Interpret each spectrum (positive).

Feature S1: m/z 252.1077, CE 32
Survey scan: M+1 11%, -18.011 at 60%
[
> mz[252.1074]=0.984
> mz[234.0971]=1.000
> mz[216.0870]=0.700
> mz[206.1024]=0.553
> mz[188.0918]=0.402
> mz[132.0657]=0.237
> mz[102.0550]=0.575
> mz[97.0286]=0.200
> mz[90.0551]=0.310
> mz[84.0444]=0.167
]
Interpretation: Ion C9H18NO7+, likely [M+H]+ of C9H17NO7; structure open. Likely class: Carboxylic acids and derivatives. Confidence 0.97. Eluted at 0.7 min.
Peaks: m/z 252.1074 C9H18NO7+ (precursor) | m/z 234.0971 C9H16NO6+ (H2O lost) | m/z 216.0870 C9H14NO5+ (2 H2O lost) | m/z 206.1024 C8H16NO5+ (CH2O2 lost) | m/z 188.0918 C8H14NO4+ (CH2O2 + H2O lost) | m/z 132.0657 C5H10NO3+ (C4H8O4 lost) | m/z 102.0550 C4H8NO2+ (C5H10O5 lost) | m/z 97.0286 C5H5O2+ (C4H13NO5 lost) | m/z 90.0551 C3H8NO2+ (C6H10O5 lost) | m/z 84.0444 C4H6NO+ (C5H12O6 lost)
Ranked candidates for C9H17NO7 [M+H]+: 0.17 N-(1-Deoxy-1-fructosyl)alanine, CC(NCC1(O)OC(CO)C(O)C1O)C(=O)O | 0.11 N-(1-deoxy-fructopyranos-1-yl)-alanine betaine, CC(NCC1(O)OCC(O)C(O)C1O)C(=O)O | 0.06 CC(NCC(=O)C(O)C(O)C(O)CO)C(=O)O | 0.04 CC(NC(C=O)C(O)C(O)C(O)CO)C(=O)O | 0.04 CC(NC1(CO)OCC(O)C(O)C1O)C(=O)O | 0.58 something else

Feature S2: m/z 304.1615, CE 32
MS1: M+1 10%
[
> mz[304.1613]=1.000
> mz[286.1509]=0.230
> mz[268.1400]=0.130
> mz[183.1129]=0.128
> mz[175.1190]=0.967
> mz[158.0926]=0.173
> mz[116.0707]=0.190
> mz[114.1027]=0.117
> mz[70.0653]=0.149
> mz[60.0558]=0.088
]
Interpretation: Ion formula C11H22N5O5+; adduct and structure open. Likely class: Carboxylic acids and derivatives. Confidence 1.00. Eluted at 0.7 min.
Peaks: m/z 304.1613 C11H22N5O5+ (precursor) | m/z 286.1509 C11H20N5O4+ (H2O lost) | m/z 268.1400 C11H18N5O3+ (2 H2O lost) | m/z 183.1129 C9H15N2O2+ (C2H7N3O3 lost) | m/z 175.1190 C6H15N4O2+ (C5H7NO3 lost) | m/z 158.0926 C6H12N3O2+ (C5H10N2O3 lost) | m/z 116.0707 C5H10NO2+ (C6H12N4O3 lost) | m/z 114.1027 C5H12N3+ (C6H10N2O5 lost) | m/z 70.0653 C4H8N+

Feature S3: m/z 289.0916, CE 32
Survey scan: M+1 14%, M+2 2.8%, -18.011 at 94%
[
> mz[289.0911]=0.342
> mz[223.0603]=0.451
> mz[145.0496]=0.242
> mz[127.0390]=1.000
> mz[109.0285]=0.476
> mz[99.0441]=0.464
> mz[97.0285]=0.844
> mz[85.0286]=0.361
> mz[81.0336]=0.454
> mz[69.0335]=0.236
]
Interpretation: Ion formula C12H17O8+; adduct and structure open. Confidence 1.00. Eluted at 0.7 min.
Peaks: m/z 289.0911 C12H17O8+ (precursor) | m/z 223.0603 C11H11O5+ (CH6O3 lost) | m/z 145.0496 C6H9O4+ (C6H8O4 lost) | m/z 127.0390 C6H7O3+ (C6H10O5 lost) | m/z 109.0285 C6H5O2+ (C6H12O6 lost) | m/z 99.0441 C5H7O2+ (C7H10O6 lost) | m/z 97.0285 C5H5O2+ (C7H12O6 lost) | m/z 85.0286 C4H5O2+ | m/z 81.0336 C5H5O+ | m/z 69.0335 C4H5O+

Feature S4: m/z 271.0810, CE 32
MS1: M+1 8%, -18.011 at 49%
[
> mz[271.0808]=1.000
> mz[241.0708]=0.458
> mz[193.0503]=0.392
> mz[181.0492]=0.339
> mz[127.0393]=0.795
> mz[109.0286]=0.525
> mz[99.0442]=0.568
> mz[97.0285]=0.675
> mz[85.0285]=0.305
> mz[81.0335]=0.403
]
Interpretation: Ion formula C12H15O7+; adduct and structure open. Confidence 0.99. Eluted at 0.7 min.
Peaks: m/z 271.0808 C12H15O7+ (precursor) | m/z 241.0708 C11H13O6+ (CH2O lost) | m/z 193.0503 C10H9O4+ (C2H6O3 lost) | m/z 181.0492 C9H9O4+ (C3H6O3 lost) | m/z 127.0393 C6H7O3+ (C6H8O4 lost) | m/z 109.0286 C6H5O2+ (C6H10O5 lost) | m/z 99.0442 C5H7O2+ (C7H8O5 lost) | m/z 97.0285 C5H5O2+ (C7H10O5 lost) | m/z 85.0285 C4H5O2+ (C8H10O5 lost) | m/z 81.0335 C5H5O+ (C7H10O6 lost)

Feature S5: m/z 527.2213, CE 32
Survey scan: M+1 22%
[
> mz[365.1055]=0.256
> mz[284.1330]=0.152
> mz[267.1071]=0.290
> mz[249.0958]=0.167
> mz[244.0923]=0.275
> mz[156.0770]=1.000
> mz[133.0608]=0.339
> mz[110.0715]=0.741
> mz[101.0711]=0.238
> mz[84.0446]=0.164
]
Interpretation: Ion C20H31N8O9+, likely [M+H]+ of C20H30N8O9; structure open. Likely class: Polypeptides. Confidence 1.00. Eluted at 0.7 min.
Peaks: m/z 365.1055 C10H17N6O9+ (C10H14N2 lost) | m/z 267.1071 C10H19O8+ | m/z 244.0923 C9H14N3O5+ | m/z 156.0770 C6H10N3O2+ | m/z 133.0608 C4H9N2O3+ | m/z 110.0715 C5H8N3+ | m/z 101.0711 C4H9N2O+ | m/z 84.0446 C4H6NO+
Ranked candidates for C20H30N8O9 [M+H]+: 0.18 NC(=O)CCC(NC(=O)C(N)CC(=O)O)C(=O)NC(CCC(N)=O)C(=O)NC(Cc1cnc[nH]1)C(=O)O (in silico) | 0.82 something else

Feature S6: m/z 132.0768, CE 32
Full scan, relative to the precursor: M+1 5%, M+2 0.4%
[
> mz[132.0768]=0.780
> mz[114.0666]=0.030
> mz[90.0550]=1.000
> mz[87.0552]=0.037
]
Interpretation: Ion formula C4H10N3O2+; adduct and structure open. Likely class: Carboxylic acids and derivatives. Possibly formed in the source. Confidence 1.00. Eluted at 0.7 min.
Peaks: m/z 132.0768 C4H10N3O2+ (precursor) | m/z 90.0550 C3H8NO2+ (CH2N2 lost)

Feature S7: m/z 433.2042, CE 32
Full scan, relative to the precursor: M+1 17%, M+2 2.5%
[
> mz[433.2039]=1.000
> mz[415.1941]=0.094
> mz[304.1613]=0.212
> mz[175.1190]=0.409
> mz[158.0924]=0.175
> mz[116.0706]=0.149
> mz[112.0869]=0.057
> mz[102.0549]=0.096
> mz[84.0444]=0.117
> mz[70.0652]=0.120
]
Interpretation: Ion C16H29N6O8+, likely [M+H]+ of C16H28N6O8; structure open. Likely class: Polypeptides. Confidence 1.00. Eluted at 0.7 min.
Peaks: m/z 433.2039 C16H29N6O8+ (precursor) | m/z 415.1941 C16H27N6O7+ (H2O lost) | m/z 304.1613 C11H22N5O5+ (C5H7NO3 lost) | m/z 175.1190 C6H15N4O2+ | m/z 158.0924 C6H12N3O2+ | m/z 116.0706 C5H10NO2+ | m/z 112.0869 C5H10N3+ | m/z 102.0549 C4H8NO2+ | m/z 84.0444 C4H6NO+ | m/z 70.0652 C4H8N+
Ranked candidates for C16H28N6O8 [M+H]+: 0.43 glutamylglutamylarginine, NC(N)=NCCCC(NC(=O)C(CCC(=O)O)NC(=O)C(N)CCC(=O)O)C(=O)O | 0.57 something else

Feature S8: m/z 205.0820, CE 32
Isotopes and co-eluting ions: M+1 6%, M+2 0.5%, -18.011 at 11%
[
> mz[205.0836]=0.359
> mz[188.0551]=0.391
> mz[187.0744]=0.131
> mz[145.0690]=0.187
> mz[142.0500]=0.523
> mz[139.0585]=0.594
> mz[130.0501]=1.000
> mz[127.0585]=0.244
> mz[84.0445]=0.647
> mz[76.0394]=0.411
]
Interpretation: Ion C7H13N2O5+, likely [M+H]+ of C7H12N2O5; structure open. Likely class: Carboxylic acids and derivatives. Confidence 0.99. Eluted at 0.7 min.
Peaks: m/z 205.0836 C7H13N2O5+ (precursor) | m/z 188.0551 C7H10NO5+ (NH3 lost) | m/z 142.0500 C6H8NO3+ (CH5NO2 lost) | m/z 130.0501 C5H8NO3+ (C2H5NO2 lost) | m/z 84.0445 C4H6NO+ (C3H7NO4 lost) | m/z 76.0394 C2H6NO2+ (C5H7NO3 lost)
Ranked candidates for C7H12N2O5 [M+H]+: 0.24 Glutamylglycine, NC(CCC(=O)NCC(=O)O)C(=O)O | 0.09 glycyl-glutamate, NCC(=O)NC(CCC(=O)O)C(=O)O | 0.67 something else

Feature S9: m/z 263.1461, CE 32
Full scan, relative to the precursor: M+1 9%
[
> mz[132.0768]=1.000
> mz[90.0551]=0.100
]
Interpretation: Ion formula C8H19N6O4+; adduct and structure open. Likely class: Carboxylic acids and derivatives. Confidence 1.00. Eluted at 0.7 min.
Peaks: m/z 132.0768 C4H10N3O2+ (C4H9N3O2 lost) | m/z 90.0551 C3H8NO2+ (C5H11N5O2 lost)

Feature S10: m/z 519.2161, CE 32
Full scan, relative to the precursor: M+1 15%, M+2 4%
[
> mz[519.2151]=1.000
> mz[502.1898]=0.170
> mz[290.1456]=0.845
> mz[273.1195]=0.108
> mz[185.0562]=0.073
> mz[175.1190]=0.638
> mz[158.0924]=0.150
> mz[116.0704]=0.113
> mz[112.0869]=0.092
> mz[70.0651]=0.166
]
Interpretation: Ion C18H31N8O10+, likely [M+H]+ of C18H30N8O10; structure open. Confidence 1.00. Eluted at 0.7 min.
Peaks: m/z 519.2151 C18H31N8O10+ (precursor) | m/z 502.1898 C18H28N7O10+ (NH3 lost) | m/z 290.1456 C10H20N5O5+ | m/z 273.1195 C10H17N4O5+ | m/z 175.1190 C6H15N4O2+ | m/z 158.0924 C6H12N3O2+ | m/z 116.0704 C5H10NO2+ | m/z 112.0869 C5H10N3+ | m/z 70.0651 C4H8N+
Ranked candidates for C18H30N8O10 [M+H]+: 0.07 N=C(N)NCCCC(NC(=O)C(CC(=O)O)NC(=O)C(CC(=O)O)NC(=O)C(N)CC(N)=O)C(=O)O (in silico) | 0.03 N=C(N)NCCCC(NC(=O)CC(NC(=O)C(CC(=O)O)NC(=O)C(N)CC(N)=O)C(=O)O)C(=O)O (in silico) | 0.90 something else

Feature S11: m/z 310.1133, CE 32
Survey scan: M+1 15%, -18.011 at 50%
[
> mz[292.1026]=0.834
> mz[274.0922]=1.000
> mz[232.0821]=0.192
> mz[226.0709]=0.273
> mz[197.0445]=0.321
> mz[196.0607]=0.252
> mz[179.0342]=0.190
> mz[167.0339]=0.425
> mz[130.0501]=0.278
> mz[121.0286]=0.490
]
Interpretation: Putatively N-acetylneuraminate (C11H19NO9, [M+H]+): CC(O)=NC1C(O)CC(O)(C(=O)O)OC1C(O)C(O)CO Alternative with the same formula: Aceneuramic acid (CC(=O)NC(C(O)CC(=O)C(=O)O)C(O)C(O)C(O)CO). (Organic oxygen compounds / Organooxygen compounds). Eluted at 0.7 min.
Peaks: m/z 292.1026 C11H18NO8+ (H2O lost) | m/z 274.0922 C11H16NO7+ (2 H2O lost) | m/z 232.0821 C9H14NO6+ (C2H6O3 lost) | m/z 197.0445 C9H9O5+ (C2H11NO4 lost) | m/z 196.0607 C9H10NO4+ (C2H10O5 lost) | m/z 179.0342 C9H7O4+ (C2H13NO5 lost) | m/z 167.0339 C8H7O4+ (C3H13NO5 lost) | m/z 130.0501 C5H8NO3+ (C6H12O6 lost) | m/z 121.0286 C7H5O2+ (C4H15NO7 lost)

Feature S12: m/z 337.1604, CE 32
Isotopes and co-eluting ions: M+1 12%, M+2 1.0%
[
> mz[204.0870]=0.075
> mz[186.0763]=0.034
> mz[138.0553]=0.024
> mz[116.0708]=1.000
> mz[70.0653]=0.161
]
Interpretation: Ion formula probably C13H25N2O8+. Confidence 0.60. Eluted at 0.7 min.
Peaks: m/z 204.0870 C8H14NO5+ (C5H11NO3 lost) | m/z 116.0708 C5H10NO2+ | m/z 70.0653 C4H8N+
Ranked candidates for C13H24N2O8 [M+H]+: 0.43 CC(=O)NC1C(O)OC(CO)C(O)C1OC(C)CNCC(=O)O | 0.57 something else

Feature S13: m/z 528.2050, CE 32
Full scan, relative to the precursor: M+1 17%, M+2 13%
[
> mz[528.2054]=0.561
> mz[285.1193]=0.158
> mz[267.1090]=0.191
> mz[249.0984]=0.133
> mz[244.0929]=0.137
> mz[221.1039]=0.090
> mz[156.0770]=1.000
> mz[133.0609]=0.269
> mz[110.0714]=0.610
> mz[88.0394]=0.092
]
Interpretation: Ion C20H30N7O10+, likely [M+H]+ of C20H29N7O10; structure open. Likely class: Polypeptides. Confidence 1.00. Eluted at 0.7 min.
Peaks: m/z 528.2054 C20H30N7O10+ (precursor) | m/z 267.1090 C11H15N4O4+ | m/z 249.0984 C11H13N4O3+ | m/z 244.0929 C9H14N3O5+ | m/z 221.1039 C10H13N4O2+ | m/z 156.0770 C6H10N3O2+ | m/z 133.0609 C4H9N2O3+ | m/z 110.0714 C5H8N3+ | m/z 88.0394 C3H6NO2+
Ranked candidates for C20H29N7O10 [M+H]+: 0.21 NC(=O)CCC(NC(=O)C(N)CC(=O)O)C(=O)NC(CCC(=O)O)C(=O)NC(Cc1cnc[nH]1)C(=O)O (in silico) | 0.79 something else

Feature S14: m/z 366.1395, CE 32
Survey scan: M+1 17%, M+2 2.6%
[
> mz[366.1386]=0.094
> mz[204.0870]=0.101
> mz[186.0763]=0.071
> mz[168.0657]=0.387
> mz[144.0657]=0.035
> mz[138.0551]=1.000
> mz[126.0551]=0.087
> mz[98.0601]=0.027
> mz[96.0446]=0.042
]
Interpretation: Ion formula C14H24NO10+; adduct and structure open. Likely class: Organooxygen compounds. Confidence 1.00. Eluted at 0.7 min.
Peaks: m/z 366.1386 C14H24NO10+ (precursor) | m/z 204.0870 C8H14NO5+ (C6H10O5 lost) | m/z 186.0763 C8H12NO4+ (C6H12O6 lost) | m/z 168.0657 C8H10NO3+ (C6H14O7 lost) | m/z 138.0551 C7H8NO2+ | m/z 126.0551 C6H8NO2+ | m/z 96.0446 C5H6NO+

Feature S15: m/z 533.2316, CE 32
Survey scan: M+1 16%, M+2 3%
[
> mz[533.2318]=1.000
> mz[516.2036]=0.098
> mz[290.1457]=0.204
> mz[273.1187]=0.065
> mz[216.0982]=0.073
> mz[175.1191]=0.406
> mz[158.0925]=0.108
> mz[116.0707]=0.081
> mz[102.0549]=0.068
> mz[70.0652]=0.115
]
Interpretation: Ion C19H33N8O10+, likely [M+H]+ of C19H32N8O10; structure open. Likely class: Polypeptides. Confidence 1.00. Eluted at 0.7 min.
Peaks: m/z 533.2318 C19H33N8O10+ (precursor) | m/z 516.2036 C19H30N7O10+ (NH3 lost) | m/z 290.1457 C10H20N5O5+ | m/z 216.0982 C8H14N3O4+ | m/z 175.1191 C6H15N4O2+ | m/z 158.0925 C6H12N3O2+ | m/z 116.0707 C5H10NO2+ | m/z 102.0549 C4H8NO2+ | m/z 70.0652 C4H8N+

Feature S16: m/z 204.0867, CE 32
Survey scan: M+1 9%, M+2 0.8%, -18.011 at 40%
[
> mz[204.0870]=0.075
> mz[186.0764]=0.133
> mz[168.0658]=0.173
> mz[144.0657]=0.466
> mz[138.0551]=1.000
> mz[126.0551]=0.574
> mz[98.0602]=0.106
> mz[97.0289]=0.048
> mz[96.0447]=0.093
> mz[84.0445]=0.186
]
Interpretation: Ion formula C8H14NO5+; adduct and structure open. Likely class: Organooxygen compounds. Confidence 1.00. Eluted at 0.7 min.
Peaks: m/z 204.0870 C8H14NO5+ (precursor) | m/z 186.0764 C8H12NO4+ (H2O lost) | m/z 168.0658 C8H10NO3+ (2 H2O lost) | m/z 144.0657 C6H10NO3+ (C2H4O2 lost) | m/z 138.0551 C7H8NO2+ (CH6O3 lost) | m/z 126.0551 C6H8NO2+ (C2H6O3 lost) | m/z 98.0602 C5H8NO+ (C3H6O4 lost) | m/z 97.0289 C5H5O2+ (C3H9NO3 lost) | m/z 96.0447 C5H6NO+ (C3H8O4 lost) | m/z 84.0445 C4H6NO+ (C4H8O4 lost)

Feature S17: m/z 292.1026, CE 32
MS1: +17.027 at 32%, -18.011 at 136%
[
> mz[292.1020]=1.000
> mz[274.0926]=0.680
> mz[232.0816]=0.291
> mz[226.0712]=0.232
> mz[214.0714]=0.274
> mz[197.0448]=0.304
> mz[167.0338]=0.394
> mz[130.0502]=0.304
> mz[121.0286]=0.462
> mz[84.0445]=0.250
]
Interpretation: Ion formula C11H18NO8+; adduct and structure open. Confidence 1.00. Eluted at 0.7 min.
Peaks: m/z 292.1020 C11H18NO8+ (precursor) | m/z 274.0926 C11H16NO7+ (H2O lost) | m/z 232.0816 C9H14NO6+ (C2H4O2 lost) | m/z 226.0712 C10H12NO5+ (CH6O3 lost) | m/z 214.0714 C9H12NO5+ (C2H6O3 lost) | m/z 197.0448 C9H9O5+ (C2H9NO3 lost) | m/z 167.0338 C8H7O4+ (C3H11NO4 lost) | m/z 130.0502 C5H8NO3+ (C6H10O5 lost) | m/z 121.0286 C7H5O2+ (C4H13NO6 lost) | m/z 84.0445 C4H6NO+

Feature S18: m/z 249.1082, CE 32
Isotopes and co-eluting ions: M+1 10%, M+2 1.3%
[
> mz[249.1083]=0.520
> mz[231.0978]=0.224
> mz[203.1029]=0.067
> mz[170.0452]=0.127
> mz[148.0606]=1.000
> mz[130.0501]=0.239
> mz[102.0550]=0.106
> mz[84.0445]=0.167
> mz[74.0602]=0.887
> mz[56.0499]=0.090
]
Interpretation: Ion formula C9H17N2O6+; adduct and structure open. Likely class: Carboxylic acids and derivatives. Confidence 1.00. Eluted at 0.7 min.
Peaks: m/z 249.1083 C9H17N2O6+ (precursor) | m/z 231.0978 C9H15N2O5+ (H2O lost) | m/z 203.1029 C8H15N2O4+ (CH2O2 lost) | m/z 170.0452 C7H8NO4+ (C2H9NO2 lost) | m/z 148.0606 C5H10NO4+ (C4H7NO2 lost) | m/z 130.0501 C5H8NO3+ (C4H9NO3 lost) | m/z 102.0550 C4H8NO2+ (C5H9NO4 lost) | m/z 84.0445 C4H6NO+ (C5H11NO5 lost) | m/z 74.0602 C3H8NO+ (C6H9NO5 lost) | m/z 56.0499 C3H6N+ (C6H11NO6 lost)

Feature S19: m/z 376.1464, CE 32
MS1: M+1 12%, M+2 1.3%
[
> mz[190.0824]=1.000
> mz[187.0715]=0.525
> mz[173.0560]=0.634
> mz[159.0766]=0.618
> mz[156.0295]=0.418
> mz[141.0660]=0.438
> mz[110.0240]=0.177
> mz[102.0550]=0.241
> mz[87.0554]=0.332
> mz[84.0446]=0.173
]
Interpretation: Ion C13H22N5O8+, likely [M+H]+ of C13H21N5O8; structure open. Likely class: Polypeptides. Confidence 1.00. Eluted at 0.7 min.
Peaks: m/z 190.0824 C6H12N3O4+ (C7H10N2O4 lost) | m/z 187.0715 C7H11N2O4+ (C6H11N3O4 lost) | m/z 173.0560 C6H9N2O4+ | m/z 159.0766 C6H11N2O3+ | m/z 156.0295 C6H6NO4+ | m/z 141.0660 C6H9N2O2+ | m/z 110.0240 C5H4NO2+ | m/z 102.0550 C4H8NO2+ | m/z 87.0554 C3H7N2O+ | m/z 84.0446 C4H6NO+
Ranked candidates for C13H21N5O8 [M+H]+: 0.18 NCC(=O)NC(CCC(=O)O)C(=O)NC(CC(N)=O)C(=O)NCC(=O)O (in silico) | 0.82 something else

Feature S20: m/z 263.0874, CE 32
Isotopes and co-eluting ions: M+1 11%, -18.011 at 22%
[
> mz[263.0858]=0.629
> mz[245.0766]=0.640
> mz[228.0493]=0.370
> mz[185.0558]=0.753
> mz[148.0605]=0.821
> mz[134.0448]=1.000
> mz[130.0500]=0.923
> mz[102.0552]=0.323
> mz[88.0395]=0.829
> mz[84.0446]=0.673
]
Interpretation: Level 4: C9H14N2O7 | [M+H]+. Eluted at 0.7 min.
Peaks: m/z 263.0858 C9H15N2O7+ (precursor) | m/z 245.0766 C9H13N2O6+ (H2O lost) | m/z 185.0558 C7H9N2O4+ (C2H6O3 lost) | m/z 148.0605 C5H10NO4+ (C4H5NO3 lost) | m/z 134.0448 C4H8NO4+ (C5H7NO3 lost) | m/z 130.0500 C5H8NO3+ (C4H7NO4 lost) | m/z 102.0552 C4H8NO2+ (C5H7NO5 lost) | m/z 88.0395 C3H6NO2+ (C6H9NO5 lost) | m/z 84.0446 C4H6NO+ (C5H9NO6 lost)

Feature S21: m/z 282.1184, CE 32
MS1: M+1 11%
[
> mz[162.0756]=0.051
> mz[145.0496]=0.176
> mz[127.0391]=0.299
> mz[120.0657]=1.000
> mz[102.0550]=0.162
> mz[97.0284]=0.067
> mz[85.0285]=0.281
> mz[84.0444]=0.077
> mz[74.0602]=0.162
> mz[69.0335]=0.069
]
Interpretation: Ion C10H20NO8+, likely [M+H]+ of C10H19NO8; structure open. Likely class: Carboxylic acids and derivatives. Confidence 0.99. Eluted at 0.7 min.
Peaks: m/z 162.0756 C6H12NO4+ (C4H8O4 lost) | m/z 145.0496 C6H9O4+ (C4H11NO4 lost) | m/z 127.0391 C6H7O3+ (C4H13NO5 lost) | m/z 120.0657 C4H10NO3+ (C6H10O5 lost) | m/z 102.0550 C4H8NO2+ (C6H12O6 lost) | m/z 97.0284 C5H5O2+ (C5H15NO6 lost) | m/z 85.0285 C4H5O2+ (C6H15NO6 lost) | m/z 84.0444 C4H6NO+ (C6H14O7 lost) | m/z 74.0602 C3H8NO+ | m/z 69.0335 C4H5O+
Ranked candidates for C10H19NO8 [M+H]+: 0.18 CC(O)C(NC1(CO)OC(CO)C(O)C1O)C(=O)O | 0.15 CC(O)C(NC1OC(CO)C(O)C(O)C1O)C(=O)O | 0.06 CC(OCC1OC(O)C(O)C(O)C1O)C(N)C(=O)O | 0.05 O-(alpha-mannosyl)-threonine, CC(OC1OC(CO)C(O)C(O)C1O)C(N)C(=O)O | 0.56 something else

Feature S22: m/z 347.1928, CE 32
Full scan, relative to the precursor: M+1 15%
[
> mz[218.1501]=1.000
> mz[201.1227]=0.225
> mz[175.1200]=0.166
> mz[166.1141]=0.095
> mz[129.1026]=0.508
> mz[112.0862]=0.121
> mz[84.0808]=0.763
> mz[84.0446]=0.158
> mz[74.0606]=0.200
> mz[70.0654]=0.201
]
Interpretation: Ion C14H27N4O6+, likely [M+H]+ of C14H26N4O6; structure open. Likely class: Carboxylic acids and derivatives. Confidence 0.96. Eluted at 0.7 min.
Peaks: m/z 218.1501 C9H20N3O3+ (C5H7NO3 lost) | m/z 201.1227 C9H17N2O3+ (C5H10N2O3 lost) | m/z 175.1200 C6H15N4O2+ (C8H12O4 lost) | m/z 129.1026 C6H13N2O+ | m/z 112.0862 C5H10N3+ | m/z 84.0808 C5H10N+ | m/z 84.0446 C4H6NO+ | m/z 74.0606 C3H8NO+ | m/z 70.0654 C4H8N+
Ranked candidates for C14H26N4O6 [M+H]+: 0.06 NC(CCC(=O)NCCCCNC(=O)CCC(N)C(=O)O)C(=O)O | 0.05 CC(NC(=O)C(CCCCN)NC(=O)CCC(N)C(=O)O)C(=O)O (in silico) | 0.89 something else

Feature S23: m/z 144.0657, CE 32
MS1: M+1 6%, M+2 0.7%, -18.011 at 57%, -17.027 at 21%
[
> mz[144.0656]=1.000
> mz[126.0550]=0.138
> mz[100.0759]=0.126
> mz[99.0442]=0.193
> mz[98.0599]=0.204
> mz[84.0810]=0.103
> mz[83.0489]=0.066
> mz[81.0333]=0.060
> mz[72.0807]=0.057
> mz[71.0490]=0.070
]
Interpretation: Ion formula C6H10NO3+; adduct and structure open. Possibly formed in the source. Confidence 0.99. Eluted at 0.8 min.
Peaks: m/z 144.0656 C6H10NO3+ (precursor) | m/z 126.0550 C6H8NO2+ (H2O lost) | m/z 100.0759 C5H10NO+ (CO2 lost) | m/z 99.0442 C5H7O2+ (CH3NO lost) | m/z 98.0599 C5H8NO+ (CH2O2 lost) | m/z 83.0489 C5H7O+ (CH3NO2 lost) | m/z 81.0333 C5H5O+ (CH5NO2 lost) | m/z 72.0807 C4H10N+ (C2O3 lost) | m/z 71.0490 C4H7O+ (C2H3NO2 lost)

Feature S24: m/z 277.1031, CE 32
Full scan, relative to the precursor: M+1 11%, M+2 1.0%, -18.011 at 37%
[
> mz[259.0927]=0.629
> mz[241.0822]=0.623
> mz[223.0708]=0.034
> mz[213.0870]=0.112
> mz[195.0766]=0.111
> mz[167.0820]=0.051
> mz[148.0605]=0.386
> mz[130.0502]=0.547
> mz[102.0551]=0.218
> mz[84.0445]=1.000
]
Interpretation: Ion C10H17N2O7+, likely [M+H]+ of C10H16N2O7; structure open. Likely class: Carboxylic acids and derivatives. Confidence 0.94. Eluted at 0.8 min.
Peaks: m/z 259.0927 C10H15N2O6+ (H2O lost) | m/z 241.0822 C10H13N2O5+ (2 H2O lost) | m/z 213.0870 C9H13N2O4+ (CH2O2 + H2O lost) | m/z 195.0766 C9H11N2O3+ (CH6O4 lost) | m/z 167.0820 C8H11N2O2+ (C2H6O5 lost) | m/z 148.0605 C5H10NO4+ (C5H7NO3 lost) | m/z 130.0502 C5H8NO3+ (C5H9NO4 lost) | m/z 102.0551 C4H8NO2+ (C6H9NO5 lost) | m/z 84.0445 C4H6NO+ (C6H11NO6 lost)
Ranked candidates for C10H16N2O7 [M+H]+: 0.19 Glu-glu, NC(CCC(=O)O)C(=O)NC(CCC(=O)O)C(=O)O | 0.04 .gamma.-Glutamyl-L-glutamic Acid, NC(CCC(=O)NC(CCC(=O)O)C(=O)O)C(=O)O | 0.77 something else

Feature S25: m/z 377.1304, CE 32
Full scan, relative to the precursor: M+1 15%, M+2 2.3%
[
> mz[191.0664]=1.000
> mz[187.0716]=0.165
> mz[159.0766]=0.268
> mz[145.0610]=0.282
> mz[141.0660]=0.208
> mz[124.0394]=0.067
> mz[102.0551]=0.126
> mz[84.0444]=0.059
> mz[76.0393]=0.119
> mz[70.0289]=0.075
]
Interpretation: Ion C13H21N4O9+, likely [M+H]+ of C13H20N4O9; structure open. Confidence 1.00. Eluted at 0.8 min.
Peaks: m/z 191.0664 C6H11N2O5+ (C7H10N2O4 lost) | m/z 187.0716 C7H11N2O4+ (C6H10N2O5 lost) | m/z 159.0766 C6H11N2O3+ | m/z 145.0610 C5H9N2O3+ | m/z 141.0660 C6H9N2O2+ | m/z 124.0394 C6H6NO2+ | m/z 102.0551 C4H8NO2+ | m/z 84.0444 C4H6NO+ | m/z 76.0393 C2H6NO2+ | m/z 70.0289 C3H4NO+
Ranked candidates for C13H20N4O9 [M+H]+: 0.11 NCC(=O)NC(CCC(=O)O)C(=O)NC(CC(=O)O)C(=O)NCC(=O)O (in silico) | 0.89 something else

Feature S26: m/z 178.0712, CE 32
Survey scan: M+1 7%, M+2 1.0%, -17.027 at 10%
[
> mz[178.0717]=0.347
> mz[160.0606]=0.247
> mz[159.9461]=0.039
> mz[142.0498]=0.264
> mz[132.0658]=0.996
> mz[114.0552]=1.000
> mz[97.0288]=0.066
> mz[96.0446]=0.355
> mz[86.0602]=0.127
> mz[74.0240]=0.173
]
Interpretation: Ion formula C6H12NO5+; adduct and structure open. Likely class: Carboxylic acids and derivatives. Confidence 1.00. Eluted at 0.8 min.
Peaks: m/z 178.0717 C6H12NO5+ (precursor) | m/z 160.0606 C6H10NO4+ (H2O lost) | m/z 142.0498 C6H8NO3+ (2 H2O lost) | m/z 132.0658 C5H10NO3+ (CH2O2 lost) | m/z 114.0552 C5H8NO2+ (CH2O2 + H2O lost) | m/z 97.0288 C5H5O2+ (CH7NO3 lost) | m/z 96.0446 C5H6NO+ (CH6O4 lost) | m/z 86.0602 C4H8NO+ (C2H4O4 lost) | m/z 74.0240 C2H4NO2+ (C4H8O3 lost)

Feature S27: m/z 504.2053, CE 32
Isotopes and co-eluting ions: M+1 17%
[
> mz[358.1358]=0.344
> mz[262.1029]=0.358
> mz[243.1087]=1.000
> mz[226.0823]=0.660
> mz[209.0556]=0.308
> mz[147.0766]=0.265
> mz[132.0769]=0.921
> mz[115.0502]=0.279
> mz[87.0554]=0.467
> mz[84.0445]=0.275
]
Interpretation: Ion C18H30N7O10+, likely [M+H]+ of C18H29N7O10; structure open. Likely class: Polypeptides. Confidence 1.00. Eluted at 0.8 min.
Peaks: m/z 358.1358 C13H20N5O7+ (C5H10N2O3 lost) | m/z 262.1029 C9H16N3O6+ | m/z 243.1087 C9H15N4O4+ | m/z 226.0823 C9H12N3O4+ | m/z 209.0556 C9H9N2O4+ | m/z 147.0766 C5H11N2O3+ | m/z 132.0769 C4H10N3O2+ | m/z 115.0502 C4H7N2O2+ | m/z 87.0554 C3H7N2O+ | m/z 84.0445 C4H6NO+
Ranked candidates for C18H29N7O10 [M+H]+: 0.21 NC(=O)CCC(NC(=O)C(CC(=O)O)NC(=O)C(CCC(N)=O)NC(=O)C(N)CC(N)=O)C(=O)O (in silico) | 0.79 something else

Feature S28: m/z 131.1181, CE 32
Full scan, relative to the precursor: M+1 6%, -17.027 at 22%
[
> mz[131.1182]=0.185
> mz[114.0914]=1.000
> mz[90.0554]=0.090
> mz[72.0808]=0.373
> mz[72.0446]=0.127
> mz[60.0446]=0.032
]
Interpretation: Ion formula C6H15N2O+; adduct and structure open. Likely class: Carboximidic acids and derivatives. Possibly formed in the source. Confidence 1.00. Eluted at 0.8 min.
Peaks: m/z 131.1182 C6H15N2O+ (precursor) | m/z 114.0914 C6H12NO+ (NH3 lost) | m/z 72.0808 C4H10N+ (C2H5NO lost) | m/z 72.0446 C3H6NO+ (C3H9N lost)

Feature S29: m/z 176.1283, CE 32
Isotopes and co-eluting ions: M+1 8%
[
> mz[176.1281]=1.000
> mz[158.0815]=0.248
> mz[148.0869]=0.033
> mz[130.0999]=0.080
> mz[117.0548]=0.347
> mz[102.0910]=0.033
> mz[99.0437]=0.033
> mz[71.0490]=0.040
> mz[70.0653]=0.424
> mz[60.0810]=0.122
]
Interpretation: Ion formula C8H18NO3+; adduct and structure open. Confidence 0.99. Eluted at 0.8 min.
Peaks: m/z 176.1281 C8H18NO3+ (precursor) | m/z 117.0548 C5H9O3+ (C3H9N lost) | m/z 102.0910 C5H12NO+ (C3H6O2 lost) | m/z 99.0437 C5H7O2+ (C3H11NO lost) | m/z 71.0490 C4H7O+ (C4H11NO2 lost) | m/z 70.0653 C4H8N+ (C4H10O3 lost) | m/z 60.0810 C3H10N+ (C5H8O3 lost)
Ranked candidates for C8H18NO3 [M]+: 0.17 [(2R)-2-hydroxy-4-methoxy-4-oxobutyl]-trimethylazanium, COC(=O)CC(O)C[N+](C)(C)C | 0.83 something else

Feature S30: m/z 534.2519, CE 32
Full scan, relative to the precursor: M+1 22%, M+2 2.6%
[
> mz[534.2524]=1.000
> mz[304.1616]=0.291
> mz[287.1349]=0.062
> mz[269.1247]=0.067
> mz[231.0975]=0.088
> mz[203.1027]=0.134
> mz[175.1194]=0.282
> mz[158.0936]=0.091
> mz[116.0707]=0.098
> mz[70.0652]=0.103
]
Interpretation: Ion C20H36N7O10+, likely [M+H]+ of C20H35N7O10; structure open. Likely class: Polypeptides. Confidence 1.00. Eluted at 0.8 min.
Peaks: m/z 534.2524 C20H36N7O10+ (precursor) | m/z 304.1616 C11H22N5O5+ | m/z 269.1247 C11H17N4O4+ | m/z 231.0975 C9H15N2O5+ | m/z 203.1027 C8H15N2O4+ | m/z 175.1194 C6H15N4O2+ | m/z 116.0707 C5H10NO2+ | m/z 70.0652 C4H8N+
Ranked candidates for C20H35N7O10 [M+H]+: 0.18 CC(O)C(N)C(=O)NC(CCC(=O)O)C(=O)NC(CCC(=O)O)C(=O)NC(CCCNC(=N)N)C(=O)O (in silico) | 0.82 something else

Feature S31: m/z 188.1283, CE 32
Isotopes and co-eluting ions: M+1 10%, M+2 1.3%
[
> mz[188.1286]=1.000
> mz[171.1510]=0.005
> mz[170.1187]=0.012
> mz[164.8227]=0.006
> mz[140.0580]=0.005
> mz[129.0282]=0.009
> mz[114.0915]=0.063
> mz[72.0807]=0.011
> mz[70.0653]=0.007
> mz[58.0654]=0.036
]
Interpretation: Ion formula C9H18NO3+; adduct and structure open. Confidence 0.99. Eluted at 0.8 min.
Peaks: m/z 188.1286 C9H18NO3+ (precursor) | m/z 170.1187 C9H16NO2+ (H2O lost) | m/z 114.0915 C6H12NO+ (C3H6O2 lost) | m/z 72.0807 C4H10N+ (C5H8O3 lost) | m/z 70.0653 C4H8N+ (C5H10O3 lost) | m/z 58.0654 C3H8N+ (C6H10O3 lost)

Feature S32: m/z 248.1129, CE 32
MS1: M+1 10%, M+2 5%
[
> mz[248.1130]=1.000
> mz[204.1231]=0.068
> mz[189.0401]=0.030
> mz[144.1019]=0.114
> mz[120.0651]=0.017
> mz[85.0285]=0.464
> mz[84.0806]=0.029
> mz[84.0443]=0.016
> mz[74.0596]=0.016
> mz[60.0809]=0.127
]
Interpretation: Putatively Malonylcarnitine (C10H17NO6, [M+H]+): C[N+](C)(C)CC(CC(=O)[O-])OC(=O)CC(=O)O. Class: Lipids and lipid-like molecules > Fatty Acyls. Eluted at 0.8 min.
Peaks: m/z 248.1130 C10H18NO6+ (precursor) | m/z 204.1231 C9H18NO4+ (CO2 lost) | m/z 144.1019 C7H14NO2+ (C3H4O4 lost) | m/z 85.0285 C4H5O2+ acylcarnitine marker | m/z 60.0809 C3H10N+ protonated trimethylamine

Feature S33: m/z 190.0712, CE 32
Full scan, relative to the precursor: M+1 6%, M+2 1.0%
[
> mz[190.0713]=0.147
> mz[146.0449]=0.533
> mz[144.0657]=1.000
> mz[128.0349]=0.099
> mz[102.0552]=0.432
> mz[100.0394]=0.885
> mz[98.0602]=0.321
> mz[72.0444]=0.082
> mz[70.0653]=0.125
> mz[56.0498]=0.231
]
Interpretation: Ion C7H12NO5+, likely [M+H]+ of C7H11NO5; structure open. Likely class: Carboxylic acids and derivatives. Confidence 0.91. Eluted at 0.8 min.
Peaks: m/z 190.0713 C7H12NO5+ (precursor) | m/z 146.0449 C5H8NO4+ (C2H4O lost) | m/z 144.0657 C6H10NO3+ (CH2O2 lost) | m/z 128.0349 C5H6NO3+ (C2H6O2 lost) | m/z 102.0552 C4H8NO2+ (C3H4O3 lost) | m/z 100.0394 C4H6NO2+ (C3H6O3 lost) | m/z 98.0602 C5H8NO+ (C2H4O4 lost) | m/z 72.0444 C3H6NO+ (C4H6O4 lost) | m/z 70.0653 C4H8N+ (C3H4O5 lost) | m/z 56.0498 C3H6N+ (C4H6O5 lost)

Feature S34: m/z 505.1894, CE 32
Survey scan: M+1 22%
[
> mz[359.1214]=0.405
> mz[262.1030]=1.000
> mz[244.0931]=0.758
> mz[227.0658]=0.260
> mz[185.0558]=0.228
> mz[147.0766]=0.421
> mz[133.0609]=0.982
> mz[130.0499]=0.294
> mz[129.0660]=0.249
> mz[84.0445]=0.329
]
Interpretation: Ion C18H29N6O11+, likely [M+H]+ of C18H28N6O11; structure open. Likely class: Polypeptides. Confidence 1.00. Eluted at 0.8 min.
Peaks: m/z 262.1030 C9H16N3O6+ | m/z 244.0931 C9H14N3O5+ | m/z 227.0658 C9H11N2O5+ | m/z 185.0558 C7H9N2O4+ | m/z 147.0766 C5H11N2O3+ | m/z 133.0609 C4H9N2O3+ | m/z 130.0499 C5H8NO3+ | m/z 129.0660 C5H9N2O2+ | m/z 84.0445 C4H6NO+

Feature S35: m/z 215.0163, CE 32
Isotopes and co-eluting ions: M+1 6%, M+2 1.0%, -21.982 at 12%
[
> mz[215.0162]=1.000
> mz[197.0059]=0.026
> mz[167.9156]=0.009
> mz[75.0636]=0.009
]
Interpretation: Ion formula C6H8NaO7+; adduct and structure open. Confidence 0.97. Eluted at 0.8 min.
Peaks: m/z 215.0162 C6H8NaO7+ (precursor) | m/z 197.0059 C6H6NaO6+ (H2O lost)
Ranked candidates for C6H8O7 [M+Na]+: 0.30 Citric acid, O=C(O)CC(O)(CC(=O)O)C(=O)O | 0.04 Glucaro-1,4-lactone, O=C1OC(C(O)C(=O)O)C(O)C1O | 0.66 something else

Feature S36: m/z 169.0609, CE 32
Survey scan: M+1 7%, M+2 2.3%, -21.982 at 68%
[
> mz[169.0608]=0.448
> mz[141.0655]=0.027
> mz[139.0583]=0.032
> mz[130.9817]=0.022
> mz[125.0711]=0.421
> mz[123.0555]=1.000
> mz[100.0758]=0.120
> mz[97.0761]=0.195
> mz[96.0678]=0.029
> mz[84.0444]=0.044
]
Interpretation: Ion formula C7H9N2O3+; adduct and structure open. Likely class: Azoles. Confidence 1.00. Eluted at 0.8 min.
Peaks: m/z 169.0608 C7H9N2O3+ (precursor) | m/z 125.0711 C6H9N2O+ (CO2 lost) | m/z 123.0555 C6H7N2O+ (CH2O2 lost) | m/z 97.0761 C5H9N2+ (C2O3 lost) | m/z 84.0444 C4H6NO+ (C3H3NO2 lost)

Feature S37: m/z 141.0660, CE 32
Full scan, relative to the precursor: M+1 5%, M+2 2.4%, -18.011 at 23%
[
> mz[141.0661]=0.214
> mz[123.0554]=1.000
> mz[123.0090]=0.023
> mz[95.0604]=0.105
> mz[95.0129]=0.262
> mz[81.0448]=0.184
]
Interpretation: Ion formula C6H9N2O2+; adduct and structure open. Likely class: Azoles. Confidence 1.00. Eluted at 0.9 min.
Peaks: m/z 141.0661 C6H9N2O2+ (precursor) | m/z 123.0554 C6H7N2O+ (H2O lost) | m/z 95.0604 C5H7N2+ (CH2O2 lost) | m/z 95.0129 C5H3O2+ (CH6N2 lost) | m/z 81.0448 C4H5N2+ (C2H4O2 lost)

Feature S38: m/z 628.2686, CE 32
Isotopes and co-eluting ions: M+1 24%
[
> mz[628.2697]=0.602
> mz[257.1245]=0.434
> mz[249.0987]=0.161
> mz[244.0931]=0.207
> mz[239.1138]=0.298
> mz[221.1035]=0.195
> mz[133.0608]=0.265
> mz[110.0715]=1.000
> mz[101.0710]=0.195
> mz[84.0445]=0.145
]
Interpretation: Ion C24H38N9O11+, likely [M+H]+ of C24H37N9O11; structure open. Likely class: Polypeptides. Confidence 1.00. Eluted at 0.9 min.
Peaks: m/z 628.2697 C24H38N9O11+ (precursor) | m/z 257.1245 C10H17N4O4+ | m/z 249.0987 C11H13N4O3+ | m/z 244.0931 C9H14N3O5+ | m/z 239.1138 C10H15N4O3+ | m/z 221.1035 C10H13N4O2+ | m/z 133.0608 C4H9N2O3+ | m/z 110.0715 C5H8N3+ | m/z 101.0710 C4H9N2O+ | m/z 84.0445 C4H6NO+
Ranked candidates for C24H37N9O11 [M+H]+: 0.20 CC(O)C(NC(=O)C(Cc1cnc[nH]1)NC(=O)C(CCC(N)=O)NC(=O)C(CCC(N)=O)NC(=O)C(N)CC(=O)O)C(=O)O (in silico) | 0.80 something else

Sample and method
Mass spectrometer: Thermo Q Exactive HF-X Orbitrap
Study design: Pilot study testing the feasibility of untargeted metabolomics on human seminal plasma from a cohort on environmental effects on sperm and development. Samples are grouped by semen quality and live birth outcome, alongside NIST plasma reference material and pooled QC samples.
Run type: pooled QC
This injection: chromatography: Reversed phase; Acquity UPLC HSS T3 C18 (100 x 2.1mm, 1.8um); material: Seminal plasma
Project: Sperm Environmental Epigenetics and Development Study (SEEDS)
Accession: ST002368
